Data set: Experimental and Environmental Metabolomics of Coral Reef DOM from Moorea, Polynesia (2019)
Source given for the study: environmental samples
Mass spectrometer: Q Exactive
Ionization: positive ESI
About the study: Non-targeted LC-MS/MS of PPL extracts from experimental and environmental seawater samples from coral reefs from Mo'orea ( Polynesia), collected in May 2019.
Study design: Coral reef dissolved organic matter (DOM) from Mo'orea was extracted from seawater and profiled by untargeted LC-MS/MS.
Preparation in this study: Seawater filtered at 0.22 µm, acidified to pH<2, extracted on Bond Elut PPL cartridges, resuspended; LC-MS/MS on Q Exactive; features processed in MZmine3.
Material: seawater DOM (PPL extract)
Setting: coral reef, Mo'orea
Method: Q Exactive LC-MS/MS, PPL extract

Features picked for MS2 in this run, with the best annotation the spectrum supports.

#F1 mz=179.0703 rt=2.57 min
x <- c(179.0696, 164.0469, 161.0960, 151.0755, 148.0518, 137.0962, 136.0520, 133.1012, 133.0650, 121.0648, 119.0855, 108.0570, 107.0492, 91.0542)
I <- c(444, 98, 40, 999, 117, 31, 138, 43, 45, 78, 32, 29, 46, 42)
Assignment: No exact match. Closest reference: 4-Methylcoumarin, Cc1cc(=O)oc2ccccc12 ([M+H]+ 161.0597), shifted by +18.0106 (+H2O). Ion formula C10H11O3+. Treat the relationship as a lead only.
Peaks: m/z 179.0696 C10H11O3+ (precursor) | m/z 151.0755 C9H11O2+ loss of CO | m/z 136.0520 C8H8O2+• | m/z 133.0650 C9H9O+ loss of CH2O2 | m/z 121.0648 C8H9O+ loss of C2H2O2 | m/z 91.0542 C7H7+ loss of C3H4O3

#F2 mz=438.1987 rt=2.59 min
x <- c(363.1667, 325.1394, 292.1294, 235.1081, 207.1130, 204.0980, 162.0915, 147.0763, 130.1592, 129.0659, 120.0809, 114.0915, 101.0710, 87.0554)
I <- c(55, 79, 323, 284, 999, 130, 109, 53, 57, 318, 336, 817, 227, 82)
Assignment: C19H28N5O7+; most likely C19H27N5O7 as [M+H]+. No structure assigned. Likely class: Polypeptides. Confidence 0.97.
Candidates for C19H27N5O7 [M+H]+, with the chance of each: CC(NC(=O)CNC(=O)C(Cc1ccccc1)NC(=O)C(N)CO)C(=O)NCC(=O)O (in silico) 16% | none of these 84%
Peaks: m/z 363.1667 C17H23N4O5+ loss of C2H5NO2 | m/z 325.1394 C15H21N2O6+ loss of C4H7N3O | m/z 292.1294 C14H18N3O4+ loss of C5H10N2O3 | m/z 235.1081 C12H15N2O3+ | m/z 207.1130 C11H15N2O2+ | m/z 204.0980 C7H14N3O4+ | m/z 162.0915 C10H12NO+ | m/z 147.0763 C5H11N2O3+ | m/z 130.1592 C8H20N+ | m/z 129.0659 C5H9N2O2+ | m/z 120.0809 C8H10N+ | m/z 114.0915 C6H12NO+ | m/z 101.0710 C4H9N2O+ | m/z 87.0554 C3H7N2O+

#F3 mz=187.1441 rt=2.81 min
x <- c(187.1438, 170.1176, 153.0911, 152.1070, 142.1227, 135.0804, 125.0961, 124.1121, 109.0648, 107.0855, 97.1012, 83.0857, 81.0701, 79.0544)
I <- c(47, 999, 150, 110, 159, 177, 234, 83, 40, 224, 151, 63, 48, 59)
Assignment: The ion is C9H19N2O2+. Confidence 1.00.
Candidates for C9H18N2O2 [M+H]+, with the chance of each: nonanediamide, NC(=O)CCCCCCCC(N)=O 37% | none of these 63%
Peaks: m/z 187.1438 C9H19N2O2+ (precursor) | m/z 170.1176 C9H16NO2+ loss of NH3 | m/z 152.1070 C9H14NO+ loss of H2O + NH3 | m/z 142.1227 C8H16NO+ loss of CH3NO | m/z 125.0961 C8H13O+ loss of CH6N2O | m/z 124.1121 C8H14N+ loss of CH5NO2 | m/z 109.0648 C7H9O+ loss of C2H10N2O | m/z 107.0855 C8H11+ loss of CH8N2O2 | m/z 97.1012 C7H13+ loss of C2H6N2O2 | m/z 83.0857 C6H11+ loss of C3H8N2O2 | m/z 81.0701 C6H9+ loss of C3H10N2O2 | m/z 79.0544 C6H7+ loss of C3H12N2O2

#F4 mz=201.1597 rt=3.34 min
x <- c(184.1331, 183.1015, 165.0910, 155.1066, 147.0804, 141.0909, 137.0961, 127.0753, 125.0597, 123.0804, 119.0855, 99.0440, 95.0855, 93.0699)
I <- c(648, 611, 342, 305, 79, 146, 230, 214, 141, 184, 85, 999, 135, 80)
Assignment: The ion is C10H21N2O2+. Confidence 0.95.
Peaks: m/z 184.1331 C10H18NO2+ loss of NH3 | m/z 155.1066 C9H15O2+ loss of CH6N2 | m/z 141.0909 C8H13O2+ loss of C2H8N2 | m/z 137.0961 C9H13O+ loss of CH8N2O | m/z 127.0753 C7H11O2+ loss of C3H10N2 | m/z 123.0804 C8H11O+ loss of C2H10N2O | m/z 119.0855 C9H11+ loss of CH10N2O2 | m/z 99.0440 C5H7O2+ loss of C5H14N2 | m/z 95.0855 C7H11+ loss of C3H10N2O2 | m/z 93.0699 C7H9+ loss of C3H12N2O2

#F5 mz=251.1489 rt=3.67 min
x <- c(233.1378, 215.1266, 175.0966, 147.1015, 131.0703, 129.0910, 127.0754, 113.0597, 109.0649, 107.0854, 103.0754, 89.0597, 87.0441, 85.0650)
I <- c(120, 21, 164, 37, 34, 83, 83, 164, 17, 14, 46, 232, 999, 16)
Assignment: C11H23O6+; most likely C11H22O6 as [M+H]+. No structure assigned. Confidence 0.99.
Peaks: m/z 233.1378 C11H21O5+ loss of H2O | m/z 175.0966 C8H15O4+ loss of C3H8O2 | m/z 129.0910 C7H13O2+ loss of C4H10O4 | m/z 127.0754 C7H11O2+ loss of C4H12O4 | m/z 113.0597 C6H9O2+ loss of C5H14O4 | m/z 103.0754 C5H11O2+ loss of C6H12O4 | m/z 89.0597 C4H9O2+ loss of C7H14O4 | m/z 87.0441 C4H7O2+ loss of C7H16O4

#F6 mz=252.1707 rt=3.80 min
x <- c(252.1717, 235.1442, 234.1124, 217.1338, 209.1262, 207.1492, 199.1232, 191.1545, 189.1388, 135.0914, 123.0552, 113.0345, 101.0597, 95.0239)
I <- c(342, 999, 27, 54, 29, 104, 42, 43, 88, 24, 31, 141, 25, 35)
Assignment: C13H22N3O2+; most likely C13H21N3O2 as [M+H]+. No structure assigned. Confidence 0.75.
Candidates for C13H21N3O2 [M+H]+, with the chance of each: NC(=O)CCCCCCCCC(=O)c1cnc[nH]1 (in silico) 17% | none of these 83%
Peaks: m/z 252.1717 C13H22N3O2+ (precursor) | m/z 235.1442 C13H19N2O2+ loss of NH3 | m/z 217.1338 C13H17N2O+ loss of H2O + NH3 | m/z 207.1492 C12H19N2O+ loss of CH3NO | m/z 199.1232 C13H15N2+ loss of 2 H2O + NH3 | m/z 191.1545 C12H19N2+ loss of CH3NO2 | m/z 189.1388 C12H17N2+ loss of CH5NO2 | m/z 113.0345 C4H5N2O2+ loss of C9H17N

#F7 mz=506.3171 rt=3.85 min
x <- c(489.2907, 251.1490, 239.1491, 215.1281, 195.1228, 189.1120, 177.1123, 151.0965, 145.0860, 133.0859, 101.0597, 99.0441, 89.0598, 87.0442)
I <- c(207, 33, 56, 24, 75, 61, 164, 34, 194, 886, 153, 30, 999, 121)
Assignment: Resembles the [M+NH4]+ spectrum of dodecaethylene glycol (OCCOCCOCCOCCOCCOCCOCCOCCOCCOCCOCCOCCO, m/z 564.3590); the precursor differs by -C3H6O. Ion C21H48NO12+, neutral C21H44O12. The scaffold is a hypothesis.
Peaks: m/z 489.2907 C21H45O12+ loss of NH3 | m/z 251.1490 C11H23O6+ | m/z 177.1123 C8H17O4+ | m/z 133.0859 C6H13O3+ | m/z 89.0598 C4H9O2+ | m/z 87.0442 C4H7O2+

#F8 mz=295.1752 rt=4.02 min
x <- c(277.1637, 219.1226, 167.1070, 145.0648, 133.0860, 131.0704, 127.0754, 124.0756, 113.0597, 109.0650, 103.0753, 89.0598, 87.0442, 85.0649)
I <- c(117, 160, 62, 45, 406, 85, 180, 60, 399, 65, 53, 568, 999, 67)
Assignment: C13H27O7+; most likely C13H26O7 as [M+H]+. No structure assigned. Confidence 0.85.
Peaks: m/z 277.1637 C13H25O6+ loss of H2O | m/z 219.1226 C10H19O5+ loss of C3H8O2 | m/z 167.1070 C10H15O2+ loss of C3H12O5 | m/z 145.0648 C10H9O+ loss of C3H18O6 | m/z 133.0860 C6H13O3+ loss of C7H14O4 | m/z 131.0704 C6H11O3+ loss of C7H16O4 | m/z 127.0754 C7H11O2+ loss of C6H16O5 | m/z 113.0597 C6H9O2+ loss of C7H18O5 | m/z 109.0650 C7H9O+ loss of C6H18O6 | m/z 103.0753 C5H11O2+ loss of C8H16O5 | m/z 89.0598 C4H9O2+ | m/z 87.0442 C4H7O2+ | m/z 85.0649 C5H9O+

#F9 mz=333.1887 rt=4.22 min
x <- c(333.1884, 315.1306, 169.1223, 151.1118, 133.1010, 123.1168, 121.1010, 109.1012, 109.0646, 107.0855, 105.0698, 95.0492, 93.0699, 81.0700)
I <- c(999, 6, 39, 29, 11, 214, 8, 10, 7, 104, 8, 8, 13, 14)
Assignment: C14H30NaO7+; most likely C14H30O7 as [M+Na]+. No structure assigned. This ion alone may not settle the call. Confidence 0.93.
Peaks: m/z 333.1884 C14H30NaO7+ (precursor) | m/z 169.1223 C10H17O2+ loss of C4H13NaO5 | m/z 151.1118 C10H15O+ loss of C4H15NaO6 | m/z 133.1010 C10H13+ | m/z 123.1168 C9H15+ | m/z 109.1012 C8H13+ | m/z 107.0855 C8H11+ | m/z 93.0699 C7H9+ | m/z 81.0700 C6H9+

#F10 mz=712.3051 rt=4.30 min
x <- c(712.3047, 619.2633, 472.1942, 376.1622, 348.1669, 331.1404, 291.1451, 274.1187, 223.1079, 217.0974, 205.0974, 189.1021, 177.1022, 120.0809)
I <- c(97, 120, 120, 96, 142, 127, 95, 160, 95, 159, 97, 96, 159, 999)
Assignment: C32H42N9O10+; most likely C32H41N9O10 as [M+H]+. No structure assigned. Confidence 0.97.
Peaks: m/z 712.3047 C32H42N9O10+ (precursor) | m/z 619.2633 C30H35N8O7+ loss of C2H7NO3 | m/z 348.1669 C16H22N5O4+ | m/z 331.1404 C16H19N4O4+ | m/z 291.1451 C14H19N4O3+ | m/z 274.1187 C14H16N3O3+ | m/z 223.1079 C11H15N2O3+ | m/z 217.0974 C12H13N2O2+ | m/z 205.0974 C11H13N2O2+ | m/z 189.1021 C11H13N2O+ | m/z 177.1022 C10H13N2O+ | m/z 120.0809 C8H10N+

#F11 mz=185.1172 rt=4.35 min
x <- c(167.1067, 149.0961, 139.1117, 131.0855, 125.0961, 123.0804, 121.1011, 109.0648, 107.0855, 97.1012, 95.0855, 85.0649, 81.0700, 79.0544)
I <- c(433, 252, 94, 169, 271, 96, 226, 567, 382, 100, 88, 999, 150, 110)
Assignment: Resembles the [M+H]+ spectrum of 6-[(2Z)-pent-2-en-1-yl]oxan-2-one (CCC=CCC1CCCC(=O)O1, m/z 169.1223); the precursor differs by +O. Likely C10H16O3, observed as [M+H]+. Treat the relationship as a lead only.
Peaks: m/z 167.1067 C10H15O2+ loss of H2O | m/z 149.0961 C10H13O+ loss of 2 H2O | m/z 139.1117 C9H15O+ loss of CH2O2 | m/z 125.0961 C8H13O+ loss of C2H4O2 | m/z 123.0804 C8H11O+ loss of C2H6O2 | m/z 109.0648 C7H9O+ loss of C3H8O2 | m/z 107.0855 C8H11+ loss of C2H6O3 | m/z 97.1012 C7H13+ loss of C3H4O3 | m/z 95.0855 C7H11+ loss of C3H6O3 | m/z 85.0649 C5H9O+ loss of C5H8O2 | m/z 81.0700 C6H9+ loss of C4H8O3 | m/z 79.0544 C6H7+ loss of C4H10O3

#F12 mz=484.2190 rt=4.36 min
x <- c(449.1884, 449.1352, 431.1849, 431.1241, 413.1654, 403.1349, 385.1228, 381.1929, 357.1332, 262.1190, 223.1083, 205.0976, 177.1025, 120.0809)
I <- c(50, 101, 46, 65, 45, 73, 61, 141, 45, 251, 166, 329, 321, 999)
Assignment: C24H30N5O6+; most likely C24H29N5O6 as [M+H]+. No structure assigned. Confidence 0.98.
Candidates for C24H29N5O6 [M+H]+, with the chance of each: NC(Cc1ccccc1)C(=O)NCC(=O)NCC(=O)NC(Cc1ccccc1)C(=O)NCC(=O)O (in silico) 13% | none of these 87%
Peaks: m/z 381.1929 C21H25N4O3+ loss of C3H5NO3 | m/z 357.1332 C20H21O6+ loss of C4H9N5 | m/z 262.1190 C13H16N3O3+ | m/z 223.1083 C11H15N2O3+ | m/z 205.0976 C11H13N2O2+ | m/z 177.1025 C10H13N2O+ | m/z 120.0809 C8H10N+

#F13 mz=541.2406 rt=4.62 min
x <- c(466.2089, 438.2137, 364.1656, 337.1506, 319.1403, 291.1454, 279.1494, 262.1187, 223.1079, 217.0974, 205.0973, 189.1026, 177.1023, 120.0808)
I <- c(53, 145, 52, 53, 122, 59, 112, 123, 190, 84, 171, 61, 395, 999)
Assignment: C26H33N6O7+; most likely C26H32N6O7 as [M+H]+. No structure assigned. Confidence 1.00.
Peaks: m/z 466.2089 C24H28N5O5+ loss of C2H5NO2 | m/z 438.2137 C23H28N5O4+ loss of C3H5NO3 | m/z 364.1656 C21H22N3O3+ loss of C5H11N3O4 | m/z 337.1506 C15H21N4O5+ | m/z 319.1403 C15H19N4O4+ | m/z 291.1454 C14H19N4O3+ | m/z 279.1494 C18H19N2O+ | m/z 262.1187 C13H16N3O3+ | m/z 223.1079 C11H15N2O3+ | m/z 217.0974 C12H13N2O2+ | m/z 205.0973 C11H13N2O2+ | m/z 189.1026 C11H13N2O+ | m/z 177.1023 C10H13N2O+ | m/z 120.0808 C8H10N+

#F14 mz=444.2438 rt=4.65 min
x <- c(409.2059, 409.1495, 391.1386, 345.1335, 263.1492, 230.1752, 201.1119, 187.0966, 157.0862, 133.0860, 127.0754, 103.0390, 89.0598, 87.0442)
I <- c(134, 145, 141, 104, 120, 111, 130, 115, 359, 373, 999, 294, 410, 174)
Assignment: C18H38NO11+; most likely C18H34O11 as [M+NH4]+. No structure assigned. Confidence 0.98.
Peaks: m/z 409.2059 C18H33O10+ loss of H2O + NH3 | m/z 263.1492 C12H23O6+ loss of C6H15NO5 | m/z 230.1752 C12H24NO3+ | m/z 201.1119 C10H17O4+ | m/z 187.0966 C9H15O4+ | m/z 157.0862 C8H13O3+ | m/z 133.0860 C6H13O3+ | m/z 127.0754 C7H11O2+ | m/z 103.0390 C4H7O3+ | m/z 89.0598 C4H9O2+ | m/z 87.0442 C4H7O2+

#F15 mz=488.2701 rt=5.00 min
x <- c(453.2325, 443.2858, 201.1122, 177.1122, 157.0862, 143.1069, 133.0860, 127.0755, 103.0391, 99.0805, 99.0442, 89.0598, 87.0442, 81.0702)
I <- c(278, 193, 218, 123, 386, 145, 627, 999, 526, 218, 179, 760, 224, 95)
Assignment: C20H42NO12+; most likely C20H38O12 as [M+NH4]+. No structure assigned. Confidence 0.93.
Peaks: m/z 453.2325 C20H37O11+ loss of H2O + NH3 | m/z 201.1122 C10H17O4+ | m/z 177.1122 C8H17O4+ | m/z 157.0862 C8H13O3+ | m/z 143.1069 C8H15O2+ | m/z 133.0860 C6H13O3+ | m/z 127.0755 C7H11O2+ | m/z 103.0391 C4H7O3+ | m/z 99.0805 C6H11O+ | m/z 99.0442 C5H7O2+ | m/z 89.0598 C4H9O2+ | m/z 87.0442 C4H7O2+ | m/z 81.0702 C6H9+

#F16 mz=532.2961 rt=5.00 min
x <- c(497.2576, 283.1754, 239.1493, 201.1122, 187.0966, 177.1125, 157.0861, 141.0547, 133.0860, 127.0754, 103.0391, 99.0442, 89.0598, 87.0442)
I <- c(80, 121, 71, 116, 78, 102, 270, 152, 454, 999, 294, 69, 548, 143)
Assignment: C22H46NO13+; most likely C22H42O13 as [M+NH4]+. No structure assigned. Confidence 0.98.
Peaks: m/z 283.1754 C12H27O7+ | m/z 239.1493 C10H23O6+ | m/z 201.1122 C10H17O4+ | m/z 187.0966 C9H15O4+ | m/z 177.1125 C8H17O4+ | m/z 157.0861 C8H13O3+ | m/z 141.0547 C7H9O3+ | m/z 133.0860 C6H13O3+ | m/z 127.0754 C7H11O2+ | m/z 103.0391 C4H7O3+ | m/z 99.0442 C5H7O2+ | m/z 89.0598 C4H9O2+ | m/z 87.0442 C4H7O2+

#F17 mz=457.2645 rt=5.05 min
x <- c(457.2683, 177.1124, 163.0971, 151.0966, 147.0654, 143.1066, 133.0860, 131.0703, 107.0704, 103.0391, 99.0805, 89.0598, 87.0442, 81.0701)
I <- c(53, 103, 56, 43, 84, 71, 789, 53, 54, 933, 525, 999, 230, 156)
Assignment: The ion is C20H41O11+. Confidence 0.97.
Peaks: m/z 457.2683 C20H41O11+ (precursor) | m/z 177.1124 C8H17O4+ | m/z 163.0971 C7H15O4+ | m/z 151.0966 C6H15O4+ | m/z 147.0654 C6H11O4+ | m/z 143.1066 C8H15O2+ | m/z 133.0860 C6H13O3+ | m/z 131.0703 C6H11O3+ | m/z 107.0704 C4H11O3+ | m/z 103.0391 C4H7O3+ | m/z 99.0805 C6H11O+ | m/z 89.0598 C4H9O2+ | m/z 87.0442 C4H7O2+ | m/z 81.0701 C6H9+

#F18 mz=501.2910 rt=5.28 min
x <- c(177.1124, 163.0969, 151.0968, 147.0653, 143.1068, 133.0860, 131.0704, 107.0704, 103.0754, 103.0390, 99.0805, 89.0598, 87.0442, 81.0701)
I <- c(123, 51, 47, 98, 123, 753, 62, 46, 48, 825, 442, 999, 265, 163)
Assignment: The ion is C22H45O12+. Confidence 0.94.
Peaks: m/z 177.1124 C8H17O4+ | m/z 163.0969 C7H15O4+ | m/z 151.0968 C6H15O4+ | m/z 147.0653 C6H11O4+ | m/z 143.1068 C8H15O2+ | m/z 133.0860 C6H13O3+ | m/z 131.0704 C6H11O3+ | m/z 107.0704 C4H11O3+ | m/z 103.0754 C5H11O2+ | m/z 103.0390 C4H7O3+ | m/z 99.0805 C6H11O+ | m/z 89.0598 C4H9O2+ | m/z 87.0442 C4H7O2+ | m/z 81.0701 C6H9+

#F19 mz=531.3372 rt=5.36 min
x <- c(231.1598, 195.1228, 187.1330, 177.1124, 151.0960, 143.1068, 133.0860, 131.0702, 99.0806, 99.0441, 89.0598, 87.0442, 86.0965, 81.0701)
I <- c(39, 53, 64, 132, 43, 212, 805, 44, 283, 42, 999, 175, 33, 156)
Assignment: The ion is C24H51O12+. Confidence 0.98.
Peaks: m/z 195.1228 C8H19O5+ | m/z 187.1330 C10H19O3+ | m/z 177.1124 C8H17O4+ | m/z 151.0960 C6H15O4+ | m/z 143.1068 C8H15O2+ | m/z 133.0860 C6H13O3+ | m/z 131.0702 C6H11O3+ | m/z 99.0806 C6H11O+ | m/z 99.0441 C5H7O2+ | m/z 89.0598 C4H9O2+ | m/z 87.0442 C4H7O2+ | m/z 81.0701 C6H9+

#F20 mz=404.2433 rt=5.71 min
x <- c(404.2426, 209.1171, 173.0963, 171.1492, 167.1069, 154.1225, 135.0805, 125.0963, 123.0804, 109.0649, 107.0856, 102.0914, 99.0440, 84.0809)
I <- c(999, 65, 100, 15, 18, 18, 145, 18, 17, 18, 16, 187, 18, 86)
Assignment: C23H34NO5+; most likely C23H33NO5 as [M+H]+. No structure assigned. Likely class: Benzene and substituted derivatives. Confidence 0.92.
Candidates for C23H33NO5 [M+H]+, with the chance of each: CN(C)CC(O)COc1ccc(C(C)(C)c2ccc(OCC(O)CO)cc2)cc1 (in silico) 10% | CCNCC(O)COc1ccc(C(C)(C)c2ccc(OCC(O)CO)cc2)cc1 (in silico) 9% | none of these 81%
Peaks: m/z 404.2426 C23H34NO5+ (precursor) | m/z 209.1171 C12H17O3+ loss of C11H17NO2 | m/z 173.0963 C12H13O+ | m/z 167.1069 C10H15O2+ | m/z 154.1225 C9H16NO+ | m/z 135.0805 C9H11O+ | m/z 125.0963 C8H13O+ | m/z 123.0804 C8H11O+ | m/z 109.0649 C7H9O+ | m/z 107.0856 C8H11+ | m/z 102.0914 C5H12NO+ | m/z 99.0440 C5H7O2+ | m/z 84.0809 C5H10N+

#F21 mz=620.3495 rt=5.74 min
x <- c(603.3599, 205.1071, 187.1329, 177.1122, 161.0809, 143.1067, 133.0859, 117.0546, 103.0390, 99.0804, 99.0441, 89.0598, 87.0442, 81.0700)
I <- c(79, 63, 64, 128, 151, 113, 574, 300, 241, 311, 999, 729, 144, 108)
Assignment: C26H54NO15+; most likely C26H50O15 as [M+NH4]+. No structure assigned. Confidence 0.94.
Candidates for C26H50O15 [M+NH4]+, with the chance of each: O=C(O)CCOCCOCCOCCOCCOCCOCCOCCOCCOCCOCCOCCC(=O)O 46% | COC(=O)COCCOCCOCCOCCOCCOCCOCCOCCOCCOCCOCC(=O)OC 3% | none of these 51%
Peaks: m/z 205.1071 C9H17O5+ | m/z 187.1329 C10H19O3+ | m/z 177.1122 C8H17O4+ | m/z 161.0809 C7H13O4+ | m/z 143.1067 C8H15O2+ | m/z 133.0859 C6H13O3+ | m/z 117.0546 C5H9O3+ | m/z 103.0390 C4H7O3+ | m/z 99.0804 C6H11O+ | m/z 99.0441 C5H7O2+ | m/z 89.0598 C4H9O2+ | m/z 87.0442 C4H7O2+ | m/z 81.0700 C6H9+

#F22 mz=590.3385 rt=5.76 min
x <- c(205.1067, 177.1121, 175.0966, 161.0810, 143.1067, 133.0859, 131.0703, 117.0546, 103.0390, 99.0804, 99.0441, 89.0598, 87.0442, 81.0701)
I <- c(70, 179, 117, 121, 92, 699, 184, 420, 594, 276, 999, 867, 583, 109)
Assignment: C25H52NO14+; most likely C25H48O14 as [M+NH4]+. No structure assigned. Confidence 0.98.
Peaks: m/z 205.1067 C9H17O5+ | m/z 177.1121 C8H17O4+ | m/z 175.0966 C8H15O4+ | m/z 161.0810 C7H13O4+ | m/z 143.1067 C8H15O2+ | m/z 133.0859 C6H13O3+ | m/z 131.0703 C6H11O3+ | m/z 117.0546 C5H9O3+ | m/z 103.0390 C4H7O3+ | m/z 99.0804 C6H11O+ | m/z 99.0441 C5H7O2+ | m/z 89.0598 C4H9O2+ | m/z 87.0442 C4H7O2+ | m/z 81.0701 C6H9+

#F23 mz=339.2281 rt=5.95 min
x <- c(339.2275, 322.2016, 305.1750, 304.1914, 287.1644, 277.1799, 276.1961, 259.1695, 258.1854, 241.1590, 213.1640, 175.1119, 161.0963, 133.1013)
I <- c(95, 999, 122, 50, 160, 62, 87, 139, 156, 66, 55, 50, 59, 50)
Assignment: The ion is C18H31N2O4+. Confidence 0.97.
Peaks: m/z 339.2275 C18H31N2O4+ (precursor) | m/z 322.2016 C18H28NO4+ loss of NH3 | m/z 304.1914 C18H26NO3+ loss of H2O + NH3 | m/z 277.1799 C17H25O3+ loss of CH6N2O | m/z 276.1961 C17H26NO2+ loss of CH5NO2 | m/z 259.1695 C17H23O2+ loss of CH8N2O2 | m/z 258.1854 C17H24NO+ loss of CH7NO3 | m/z 241.1590 C17H21O+ loss of CH10N2O3 | m/z 213.1640 C16H21+ loss of C2H10N2O4 | m/z 175.1119 C12H15O+ loss of C6H16N2O3 | m/z 161.0963 C11H13O+ loss of C7H18N2O3 | m/z 133.1013 C10H13+

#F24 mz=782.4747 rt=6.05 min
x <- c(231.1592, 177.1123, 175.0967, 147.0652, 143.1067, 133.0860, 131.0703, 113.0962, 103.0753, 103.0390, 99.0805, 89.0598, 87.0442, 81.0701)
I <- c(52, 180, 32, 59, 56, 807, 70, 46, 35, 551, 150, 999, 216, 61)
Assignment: C34H72NO18+; most likely C34H68O18 as [M+NH4]+. No structure assigned. Confidence 0.96.
Peaks: m/z 231.1592 C12H23O4+ | m/z 177.1123 C8H17O4+ | m/z 147.0652 C6H11O4+ | m/z 143.1067 C8H15O2+ | m/z 133.0860 C6H13O3+ | m/z 131.0703 C6H11O3+ | m/z 113.0962 C7H13O+ | m/z 103.0390 C4H7O3+ | m/z 99.0805 C6H11O+ | m/z 89.0598 C4H9O2+ | m/z 87.0442 C4H7O2+ | m/z 81.0701 C6H9+

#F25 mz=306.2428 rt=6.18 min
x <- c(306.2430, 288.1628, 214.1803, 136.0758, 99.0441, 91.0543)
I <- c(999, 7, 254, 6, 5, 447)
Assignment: The ion is C19H32NO2+. Confidence 1.00.
Peaks: m/z 306.2430 C19H32NO2+ (precursor) | m/z 214.1803 C12H24NO2+ loss of C7H8 | m/z 91.0543 C7H7+

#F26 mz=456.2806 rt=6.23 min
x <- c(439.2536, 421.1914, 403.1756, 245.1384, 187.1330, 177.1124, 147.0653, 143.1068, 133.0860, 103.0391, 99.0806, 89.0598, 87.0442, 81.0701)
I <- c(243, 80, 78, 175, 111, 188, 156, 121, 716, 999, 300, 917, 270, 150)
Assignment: Tentative composition C20H42NO10+. Confidence 0.85.
Peaks: m/z 439.2536 C20H39O10+ loss of NH3 | m/z 245.1384 C12H21O5+ | m/z 187.1330 C10H19O3+ | m/z 177.1124 C8H17O4+ | m/z 147.0653 C6H11O4+ | m/z 143.1068 C8H15O2+ | m/z 133.0860 C6H13O3+ | m/z 103.0391 C4H7O3+ | m/z 99.0806 C6H11O+ | m/z 89.0598 C4H9O2+ | m/z 87.0442 C4H7O2+ | m/z 81.0701 C6H9+

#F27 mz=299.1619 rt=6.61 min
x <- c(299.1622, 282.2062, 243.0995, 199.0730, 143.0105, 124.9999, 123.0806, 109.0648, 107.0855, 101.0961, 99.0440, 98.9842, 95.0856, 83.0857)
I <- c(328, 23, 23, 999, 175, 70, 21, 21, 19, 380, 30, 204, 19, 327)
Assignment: Formula C12H27O6P, ion [M+H]+. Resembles Bis(2-butoxyethyl) hydrogen phosphate (CCCCOCCOP(=O)(O)OCCOCCCC) but not peak for peak; possibly an isomer.
Peaks: m/z 299.1622 C12H28O6P+ (precursor) | m/z 243.0995 C8H20O6P+ loss of C4H8 | m/z 199.0730 C6H16O5P+ loss of C6H12O | m/z 143.0105 C2H8O5P+ loss of C10H20O | m/z 101.0961 C6H13O+ loss of C6H15O5P | m/z 98.9842 H4O4P+ | m/z 83.0857 C6H11+

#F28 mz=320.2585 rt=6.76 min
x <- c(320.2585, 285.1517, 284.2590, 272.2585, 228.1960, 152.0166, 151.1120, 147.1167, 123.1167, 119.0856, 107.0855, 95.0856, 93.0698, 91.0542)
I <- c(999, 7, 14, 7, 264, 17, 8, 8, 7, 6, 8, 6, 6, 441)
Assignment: The ion is C20H34NO2+. Confidence 1.00.
Peaks: m/z 320.2585 C20H34NO2+ (precursor) | m/z 228.1960 C13H26NO2+ loss of C7H8 | m/z 91.0542 C7H7+

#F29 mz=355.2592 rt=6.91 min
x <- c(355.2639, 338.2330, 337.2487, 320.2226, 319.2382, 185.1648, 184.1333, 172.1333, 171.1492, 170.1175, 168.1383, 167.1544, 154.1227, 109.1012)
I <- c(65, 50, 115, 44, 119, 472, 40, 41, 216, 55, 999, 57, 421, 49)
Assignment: The ion is C19H35N2O4+. Confidence 0.99.
Peaks: m/z 338.2330 C19H32NO4+ loss of NH3 | m/z 337.2487 C19H33N2O3+ loss of H2O | m/z 320.2226 C19H30NO3+ loss of H2O + NH3 | m/z 319.2382 C19H31N2O2+ loss of 2 H2O | m/z 185.1648 C10H21N2O+ loss of C9H14O3 | m/z 184.1333 C10H18NO2+ loss of C9H17NO2 | m/z 172.1333 C9H18NO2+ loss of C10H17NO2 | m/z 171.1492 C9H19N2O+ loss of C10H16O3 | m/z 170.1175 C9H16NO2+ loss of C10H19NO2 | m/z 168.1383 C10H18NO+ loss of C9H17NO3 | m/z 167.1544 C10H19N2+ loss of C9H16O4 | m/z 154.1227 C9H16NO+ | m/z 109.1012 C8H13+

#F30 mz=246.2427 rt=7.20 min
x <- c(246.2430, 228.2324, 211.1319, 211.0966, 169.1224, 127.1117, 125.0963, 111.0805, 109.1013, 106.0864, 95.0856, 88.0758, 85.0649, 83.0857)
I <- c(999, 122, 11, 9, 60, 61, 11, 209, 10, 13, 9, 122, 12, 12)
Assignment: The ion is C14H32NO2+. Confidence 1.00.
Peaks: m/z 246.2430 C14H32NO2+ (precursor) | m/z 228.2324 C14H30NO+ loss of H2O | m/z 127.1117 C8H15O+ loss of C6H17NO | m/z 125.0963 C8H13O+ loss of C6H19NO | m/z 111.0805 C7H11O+ loss of C7H21NO | m/z 109.1013 C8H13+ loss of C6H19NO2 | m/z 95.0856 C7H11+ loss of C7H21NO2 | m/z 85.0649 C5H9O+ loss of C9H23NO | m/z 83.0857 C6H11+ loss of C8H21NO2

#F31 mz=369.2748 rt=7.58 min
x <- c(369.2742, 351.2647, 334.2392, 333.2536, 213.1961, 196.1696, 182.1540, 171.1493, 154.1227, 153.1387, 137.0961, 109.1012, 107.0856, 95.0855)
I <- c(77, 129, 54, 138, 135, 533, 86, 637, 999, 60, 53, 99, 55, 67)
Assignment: The ion is C20H37N2O4+. Confidence 0.98.
Peaks: m/z 369.2742 C20H37N2O4+ (precursor) | m/z 351.2647 C20H35N2O3+ loss of H2O | m/z 333.2536 C20H33N2O2+ loss of 2 H2O | m/z 213.1961 C12H25N2O+ loss of C8H12O3 | m/z 196.1696 C12H22NO+ loss of C8H15NO3 | m/z 182.1540 C11H20NO+ loss of C9H17NO3 | m/z 171.1493 C9H19N2O+ loss of C11H18O3 | m/z 154.1227 C9H16NO+ | m/z 153.1387 C9H17N2+ | m/z 137.0961 C9H13O+ | m/z 109.1012 C8H13+ | m/z 107.0856 C8H11+ | m/z 95.0855 C7H11+

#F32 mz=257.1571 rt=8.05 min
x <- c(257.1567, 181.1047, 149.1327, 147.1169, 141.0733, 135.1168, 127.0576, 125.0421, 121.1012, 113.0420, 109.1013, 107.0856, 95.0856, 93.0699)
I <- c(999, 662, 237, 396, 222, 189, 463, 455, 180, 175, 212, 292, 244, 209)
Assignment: The ion is C14H25O2S+. Confidence 0.97.
Peaks: m/z 257.1567 C14H25O2S+ (precursor) | m/z 181.1047 C11H17S+ loss of C3H8O2 | m/z 149.1327 C11H17+ loss of C3H8O2S | m/z 147.1169 C11H15+ loss of C3H10O2S | m/z 141.0733 C8H13S+ loss of C6H12O2 | m/z 135.1168 C10H15+ loss of C4H10O2S | m/z 127.0576 C7H11S+ loss of C7H14O2 | m/z 125.0421 C7H9S+ loss of C7H16O2 | m/z 121.1012 C9H13+ loss of C5H12O2S | m/z 113.0420 C6H9S+ loss of C8H16O2 | m/z 109.1013 C8H13+ loss of C6H12O2S | m/z 107.0856 C8H11+ loss of C6H14O2S | m/z 95.0856 C7H11+ loss of C7H14O2S | m/z 93.0699 C7H9+ loss of C7H16O2S

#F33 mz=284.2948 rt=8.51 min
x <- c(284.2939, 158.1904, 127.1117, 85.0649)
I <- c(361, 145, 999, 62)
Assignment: The ion is C18H38NO+. Confidence 0.99.
Peaks: m/z 284.2939 C18H38NO+ (precursor) | m/z 158.1904 C10H24N+ loss of C8H14O | m/z 127.1117 C8H15O+ loss of C10H23N | m/z 85.0649 C5H9O+ loss of C13H29N
